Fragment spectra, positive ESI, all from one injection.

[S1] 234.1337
**s [over 25%]** 173.0807 [C8H13O4+ (loss of C2H7NO)]	217.1071 [C10H17O5+ (loss of NH3)]
**m [5 to 25%]** 89.0598 [C4H9O2+ (loss of C6H11NO3)]	111.0441 [C6H7O2+ (loss of C4H13NO3)]	130.0965	155.0702 [C8H11O3+ (loss of C2H9NO2)]	203.1279
Identity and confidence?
Composition C10H20NO5+; not identified further. Eluted at 34.8 min.

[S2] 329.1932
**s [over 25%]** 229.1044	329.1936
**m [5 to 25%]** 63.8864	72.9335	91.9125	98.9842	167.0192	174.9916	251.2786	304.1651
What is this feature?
No confident match or formula. Eluted at 33.6 min.

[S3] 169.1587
**s [over 25%]** 107.0856 [C8H11+ (loss of C3H10O)]	109.0649	109.1013 [C8H13+ (loss of C3H8O)]	123.1169 [C9H15+ (loss of C2H6O)]	151.1119
**m [5 to 25%]** 81.0700 [C6H9+ (loss of C5H12O)]	93.0700	95.0856 [C7H11+ (loss of C4H10O)]	123.0805	133.1013
Identity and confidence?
C11H21O+; most likely C11H20O as [M+H]+. No structure assigned. Eluted at 35.0 min.

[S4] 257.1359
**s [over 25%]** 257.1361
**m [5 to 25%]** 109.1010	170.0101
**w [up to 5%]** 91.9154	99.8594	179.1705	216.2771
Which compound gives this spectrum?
Unassigned. Eluted at 33.6 min.

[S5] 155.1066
**s [over 25%]** 67.0544 [C5H7+ (loss of C4H8O2)]	81.0699 [C6H9+ (loss of C3H6O2)]	95.0856 [C7H11+ (loss of C2H4O2)]	109.1013 [C8H13+ (loss of CH2O2)]	137.0962 [C9H13O+ (loss of H2O)]	155.1067 [C9H15O2+ (precursor)]
**m [5 to 25%]** 85.0649 [C5H9O+ (loss of C4H6O)]	93.0700 [C7H9+ (loss of C2H6O2)]	119.0856 [C9H11+ (loss of 2 H2O)]	137.1326
Which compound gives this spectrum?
Composition C9H15O2+; not identified further. Eluted at 34.6 min.

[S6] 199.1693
**s [over 25%]** 69.0700 [C5H9+ (loss of C7H14O2)]	111.1169 [C8H15+ (loss of C4H8O2)]
**m [5 to 25%]** 55.0545 [C4H7+ (loss of C8H16O2)]	83.0855 [C6H11+ (loss of C6H12O2)]	97.1013 [C7H13+ (loss of C5H10O2)]	121.1012 [C9H13+ (loss of C3H10O2)]	123.0803	163.1483 [C12H19+ (loss of 2 H2O)]	181.1588 [C12H21O+ (loss of H2O)]	199.1690 [C12H23O2+ (precursor)]
Best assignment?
Composition C12H23O2+; not identified further. Eluted at 34.6 min.

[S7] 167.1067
**s [over 25%]** 167.1068 [C10H15O2+ (precursor)]
**m [5 to 25%]** 93.0700 [C7H9+ (loss of C3H6O2)]	107.0855 [C8H11+ (loss of C2H4O2)]	109.0649 [C7H9O+ (loss of C3H6O)]	111.0207	121.1013 [C9H13+ (loss of CH2O2)]	139.0756 [C8H11O2+ (loss of C2H4)]	149.0237	149.0963 [C10H13O+ (loss of H2O)]	149.1327
Which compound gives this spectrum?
Composition C10H15O2+; not identified further. Eluted at 35.0 min.

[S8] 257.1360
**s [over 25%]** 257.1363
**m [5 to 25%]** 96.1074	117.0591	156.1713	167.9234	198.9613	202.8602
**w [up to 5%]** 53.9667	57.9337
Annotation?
Unassigned. Eluted at 33.9 min.

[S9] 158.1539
**s [over 25%]** 158.1541 [C9H20NO+ (precursor)]
**m [5 to 25%]** 56.0317	102.0913 [C5H12NO+ (loss of C4H8)]	122.9090
Best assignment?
C9H20NO+; most likely C9H19NO as [M+H]+. No structure assigned. Eluted at 33.9 min.

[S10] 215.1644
**s [over 25%]** 109.1013 [C8H13+ (loss of C4H10O3)]	127.1119 [C8H15O+ (loss of C4H8O2)]
**m [5 to 25%]** 57.0702 [C4H9+ (loss of C8H14O3)]	71.0492 [C4H7O+ (loss of C8H16O2)]	81.0699 [C6H9+ (loss of C6H14O3)]	97.0650 [C6H9O+ (loss of C6H14O2)]	101.0597 [C5H9O2+ (loss of C7H14O)]	118.9675	123.0805	129.0549 [C6H9O3+ (loss of C6H14)]
Identity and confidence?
C12H23O3+; most likely C12H22O3 as [M+H]+. No structure assigned. Eluted at 34.9 min.

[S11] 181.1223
**s [over 25%]** 123.0805 [C8H11O+ (loss of C3H6O)]	181.1224 [C11H17O2+ (precursor)]
**m [5 to 25%]** 95.0857 [C7H11+ (loss of C4H6O2)]	107.0857 [C8H11+ (loss of C3H6O2)]	121.1014 [C9H13+ (loss of C2H4O2)]	135.0807 [C9H11O+ (loss of C2H6O)]	135.1172 [C10H15+ (loss of CH2O2)]	163.1121 [C11H15O+ (loss of H2O)]	163.1485	164.1366
Identity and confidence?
Composition C11H17O2+; not identified further. Eluted at 34.7 min.

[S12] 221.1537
**s [over 25%]** 57.0702 [C4H9+ (loss of C10H12O2)]	111.0804 [C7H11O+ (loss of C7H10O)]	137.0962 [C9H13O+ (loss of C5H8O)]	153.0910 [C9H13O2+ (loss of C5H8)]	161.0962 [C11H13O+ (loss of C3H8O)]	165.0911 [C10H13O2+ (loss of C4H8)]	175.1482 [C13H19+ (loss of CH2O2)]	193.1588 [C13H21O+ (loss of CO)]	221.1537 [C14H21O2+ (precursor)]
**m [5 to 25%]** 109.1015 [C8H13+ (loss of C6H8O2)]
Annotation?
Composition C14H21O2+; not identified further. Eluted at 35.0 min.

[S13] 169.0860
**s [over 25%]** 81.0700 [C6H9+ (loss of C3H4O3)]	107.0856 [C8H11+ (loss of CH2O3)]	109.0649 [C7H9O+ (loss of C2H4O2)]	109.1013	123.1169	151.1119
**m [5 to 25%]** 93.0700 [C7H9+ (loss of C2H4O3)]	95.0856 [C7H11+ (loss of C2H2O3)]	123.0805 [C8H11O+ (loss of CH2O2)]	133.1014
What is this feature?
C9H13O3+; most likely C9H12O3 as [M+H]+. No structure assigned. Eluted at 35.1 min.

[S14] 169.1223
**s [over 25%]** 81.0700 [C6H9+ (loss of C4H8O2)]	93.0699 [C7H9+ (loss of C3H8O2)]	95.0856 [C7H11+ (loss of C3H6O2)]	107.0856 [C8H11+ (loss of C2H6O2)]	109.0649 [C7H9O+ (loss of C3H8O)]	109.1013 [C8H13+ (loss of C2H4O2)]	123.1169 [C9H15+ (loss of CH2O2)]	151.1121 [C10H15O+ (loss of H2O)]	169.1224 [C10H17O2+ (precursor)]
**m [5 to 25%]** 133.1012 [C10H13+ (loss of 2 H2O)]
What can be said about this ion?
C10H17O2+; most likely C10H16O2 as [M+H]+. No structure assigned. Eluted at 34.6 min.

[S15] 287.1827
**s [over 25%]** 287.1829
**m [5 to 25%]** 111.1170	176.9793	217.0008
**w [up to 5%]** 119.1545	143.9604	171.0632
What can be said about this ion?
No annotation. Eluted at 34.4 min.

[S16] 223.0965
**s [over 25%]** 149.0234 [C8H5O3+ (loss of C4H10O)]	177.0548 [C10H9O3+ (loss of C2H6O)]
**m [5 to 25%]** 223.0943 [C12H15O4+ (precursor)]
**w [up to 5%]** 120.8363	135.8362
Best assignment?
C12H15O4+; most likely C12H14O4 as [M+H]+. No structure assigned. Eluted at 34.6 min.
Ranked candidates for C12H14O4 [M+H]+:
  Diethyl phthalate, CCOC(=O)c1ccccc1C(=O)OCC (0.32)
  other (0.68)

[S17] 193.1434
**s [over 25%]** 59.0494 [C3H7O+ (loss of C6H14O3)]
**m [5 to 25%]** 117.0910 [C6H13O2+ (loss of C3H8O2)]
**w [up to 5%]** 61.9593	63.9423	73.9504	93.1190	102.9389	128.0997	131.0705 [C6H11O3+ (loss of C3H10O)]	138.0303
Best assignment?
C9H21O4+; most likely C9H20O4 as [M+H]+. No structure assigned. Eluted at 34.4 min.
Ranked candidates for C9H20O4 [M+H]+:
  3-[3-(3-hydroxypropoxy)propoxy]propan-1-ol, OCCCOCCCOCCCO (0.22)
  2-[2-(2-hydroxypropoxy)propoxy]propan-1-ol, CC(O)COC(C)COC(C)CO (0.09)
  CC(CO)OCCCOCCCO (in silico) (0.04)
  other (0.65)

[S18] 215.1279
**s [over 25%]** 109.1013 [C8H13+ (loss of C3H6O4)]	127.1118 [C8H15O+ (loss of C3H4O3)]	215.1261 [C11H19O4+ (precursor)]
**m [5 to 25%]** 71.0493 [C4H7O+ (loss of C7H12O3)]	81.0701 [C6H9+ (loss of C5H10O4)]	95.0856 [C7H11+ (loss of C4H8O4)]	97.0649 [C6H9O+ (loss of C5H10O3)]	111.0442 [C6H7O2+ (loss of C5H12O2)]	123.0805 [C8H11O+ (loss of C3H8O3)]	147.0654 [C6H11O4+ (loss of C5H8)]
Which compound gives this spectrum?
C11H19O4+; most likely C11H18O4 as [M+H]+. No structure assigned. Eluted at 35.0 min.

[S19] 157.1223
**s [over 25%]** 69.0700 [C5H9+ (loss of C4H8O2)]	93.0700 [C7H9+ (loss of C2H8O2)]	97.0649 [C6H9O+ (loss of C3H8O)]	97.1013 [C7H13+ (loss of C2H4O2)]	111.0805 [C7H11O+ (loss of C2H6O)]	115.9642	121.1013 [C9H13+ (loss of 2 H2O)]	133.9747	139.0755	139.1119 [C9H15O+ (loss of H2O)]
Identity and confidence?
C9H17O2+; most likely C9H16O2 as [M+H]+. No structure assigned. Eluted at 34.9 min.
Ranked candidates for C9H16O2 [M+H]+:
  Delta-nonalactone, CCCCC1CCCC(=O)O1 (0.10)
  Allyl hexanoate, C=CCOC(=O)CCCCC (0.08)
  Hept-trans-2-en-1-yl acetate, CCCCC=CCOC(C)=O (0.06)
  8-ethyloxocan-2-one, CCC1CCCCCC(=O)O1 (0.06)
  -Nonanolactone, CCCCCC1CCC(=O)O1 (0.05)
  other (0.65)

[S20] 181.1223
**s [over 25%]** 123.0805 [C8H11O+ (loss of C3H6O)]	181.1224 [C11H17O2+ (precursor)]
**m [5 to 25%]** 107.0857 [C8H11+ (loss of C3H6O2)]	121.1014 [C9H13+ (loss of C2H4O2)]	135.1169 [C10H15+ (loss of CH2O2)]	162.9677	163.0756	163.1118 [C11H15O+ (loss of H2O)]	163.1482	164.1366
Annotation?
Composition C11H17O2+; not identified further. Eluted at 35.1 min.
Ranked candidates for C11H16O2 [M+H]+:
  Dihydroactinidiolide, CC1(C)CCCC2(C)OC(=O)C=C12 (0.09)
  CC1=C(C)C2(C)CC(=O)OC2(C)C1 (0.04)
  other (0.87)

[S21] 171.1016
**s [over 25%]** 69.0700 [C5H9+ (loss of C4H6O3)]	83.0856 [C6H11+ (loss of C3H4O3)]	107.0856 [C8H11+ (loss of CH2O2 + H2O)]	111.0805 [C7H11O+ (loss of C2H4O2)]	125.0962 [C8H13O+ (loss of CH2O2)]	125.1326	135.1169	153.0911 [C9H13O2+ (loss of H2O)]	153.1275	171.1004 [C9H15O3+ (precursor)]
Which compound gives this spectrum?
C9H15O3+; most likely C9H14O3 as [M+H]+. No structure assigned. Eluted at 34.9 min.

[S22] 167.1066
**s [over 25%]** 167.1069 [C10H15O2+ (precursor)]
**m [5 to 25%]** 93.0701 [C7H9+ (loss of C3H6O2)]	107.0855 [C8H11+ (loss of C2H4O2)]	109.0649 [C7H9O+ (loss of C3H6O)]	111.0206	121.1014 [C9H13+ (loss of CH2O2)]	139.0757 [C8H11O2+ (loss of C2H4)]	149.0236	149.0963 [C10H13O+ (loss of H2O)]	149.1328
What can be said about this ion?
Composition C10H15O2+; not identified further. Possibly formed in the source. Eluted at 34.6 min.

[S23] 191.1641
**s [over 25%]** 57.0702 [C4H9+ (loss of C6H14O3)]	59.0494 [C3H7O+ (loss of C7H16O2)]
**m [5 to 25%]** 85.1013 [C6H13+ (loss of C4H10O3)]	89.0598 [C4H9O2+ (loss of C6H14O)]	107.0704 [C4H11O3+ (loss of C6H12)]	145.0650	167.9824	172.9776	173.0602	173.0968
Annotation?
C10H23O3+; most likely C10H22O3 as [M+H]+. No structure assigned. Eluted at 34.8 min.

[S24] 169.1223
**s [over 25%]** 81.0700 [C6H9+ (loss of C4H8O2)]	107.0856 [C8H11+ (loss of C2H6O2)]	109.0649 [C7H9O+ (loss of C3H8O)]	109.1013 [C8H13+ (loss of C2H4O2)]	123.1169 [C9H15+ (loss of CH2O2)]	151.1119 [C10H15O+ (loss of H2O)]	169.1226 [C10H17O2+ (precursor)]
**m [5 to 25%]** 93.0700 [C7H9+ (loss of C3H8O2)]	95.0856 [C7H11+ (loss of C3H6O2)]	133.1014 [C10H13+ (loss of 2 H2O)]
Best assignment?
Composition C10H17O2+; not identified further. Eluted at 34.9 min.

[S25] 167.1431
**s [over 25%]** 93.0700 [C7H9+ (loss of C4H10O)]	105.0335	107.0855 [C8H11+ (loss of C3H8O)]	109.0649 [C7H9O+ (loss of C4H10)]	111.0206	121.1012 [C9H13+ (loss of C2H6O)]	139.0754	149.0961	149.1326 [C11H17+ (loss of H2O)]	167.1431 [C11H19O+ (precursor)]
Best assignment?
Composition C11H19O+; not identified further. Eluted at 35.1 min.

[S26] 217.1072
**s [over 25%]** 69.0700 [C5H9+ (loss of C5H8O5)]	111.0441 [C6H7O2+ (loss of C4H10O3)]	111.1169 [C8H15+ (loss of C2H2O5)]	155.0704 [C8H11O3+ (loss of C2H6O2)]	173.0810 [C8H13O4+ (loss of C2H4O)]	217.1071 [C10H17O5+ (precursor)]
**m [5 to 25%]** 89.0598 [C4H9O2+ (loss of C6H8O3)]	101.0599 [C5H9O2+ (loss of C5H8O3)]	129.0547 [C6H9O3+ (loss of C4H8O2)]	199.0968 [C10H15O4+ (loss of H2O)]
Identity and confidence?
Tentative composition C10H17O5+. Eluted at 34.9 min.

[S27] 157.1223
**s [over 25%]** 69.0700 [C5H9+ (loss of C4H8O2)]	81.0699 [C6H9+ (loss of C3H8O2)]	93.0700 [C7H9+ (loss of C2H8O2)]	97.0648 [C6H9O+ (loss of C3H8O)]	97.1013 [C7H13+ (loss of C2H4O2)]	111.0805 [C7H11O+ (loss of C2H6O)]	111.1168 [C8H15+ (loss of CH2O2)]	121.1014 [C9H13+ (loss of 2 H2O)]	139.0753	139.1118 [C9H15O+ (loss of H2O)]
Which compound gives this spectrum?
C9H17O2+; most likely C9H16O2 as [M+H]+. No structure assigned. Class: Lactones. Eluted at 34.5 min.
Ranked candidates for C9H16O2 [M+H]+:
  Hept-trans-2-en-1-yl acetate, CCCCC=CCOC(C)=O (0.03)
  hex-2-en-1-yl propanoate, CCCC=CCOC(=O)CC (0.03)
  Delta-nonalactone, CCCCC1CCCC(=O)O1 (0.03)
  Allyl hexanoate, C=CCOC(=O)CCCCC (0.03)
  other (0.88)

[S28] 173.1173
**s [over 25%]** 67.0544 [C5H7+ (loss of C4H10O3)]	95.0856 [C7H11+ (loss of C2H6O3)]	109.1013 [C8H13+ (loss of CH2O2 + H2O)]	113.0596 [C6H9O2+ (loss of C3H8O)]	149.9615	155.0703	155.1069 [C9H15O2+ (loss of H2O)]	167.9721
**m [5 to 25%]** 117.0912 [C6H13O2+ (loss of C3H4O)]	155.9748
Identity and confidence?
Composition C9H17O3+; not identified further. Eluted at 34.6 min.

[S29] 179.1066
**s [over 25%]** 119.0856 [C9H11+ (loss of C2H4O2)]	161.0962 [C11H13O+ (loss of H2O)]	179.1068 [C11H15O2+ (precursor)]
**m [5 to 25%]** 59.0495 [C3H7O+ (loss of C8H8O)]	91.0544 [C7H7+ (loss of C4H8O2)]	95.0858 [C7H11+ (loss of C4H4O2)]	105.0337 [C7H5O+ (loss of C4H10O)]	121.0650 [C8H9O+ (loss of C3H6O)]	161.1330	176.9836
Best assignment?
Composition C11H15O2+; not identified further. Eluted at 34.8 min.

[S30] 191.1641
**s [over 25%]** 59.0494 [C3H7O+ (loss of C7H16O2)]
**m [5 to 25%]** 57.0702 [C4H9+ (loss of C6H14O3)]	85.1013 [C6H13+ (loss of C4H10O3)]	89.0597 [C4H9O2+ (loss of C6H14O)]	101.0220	107.0703 [C4H11O3+ (loss of C6H12)]	108.9044
Annotation?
C10H23O3+; most likely C10H22O3 as [M+H]+. No structure assigned. Eluted at 34.4 min.

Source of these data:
Listed for the study as a whole: Synechococcus, environmental samples
MS platform: Q Exactive HF
Study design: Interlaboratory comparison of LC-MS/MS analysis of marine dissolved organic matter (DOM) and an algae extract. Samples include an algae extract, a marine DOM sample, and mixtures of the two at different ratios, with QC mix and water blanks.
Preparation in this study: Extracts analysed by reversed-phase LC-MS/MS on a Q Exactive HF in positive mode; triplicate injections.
Material: marine dissolved organic matter
Method: positive mode LC-MS/MS, Q Exactive HF
Study: DOM Interlab-LCMS 2021 - Lab24
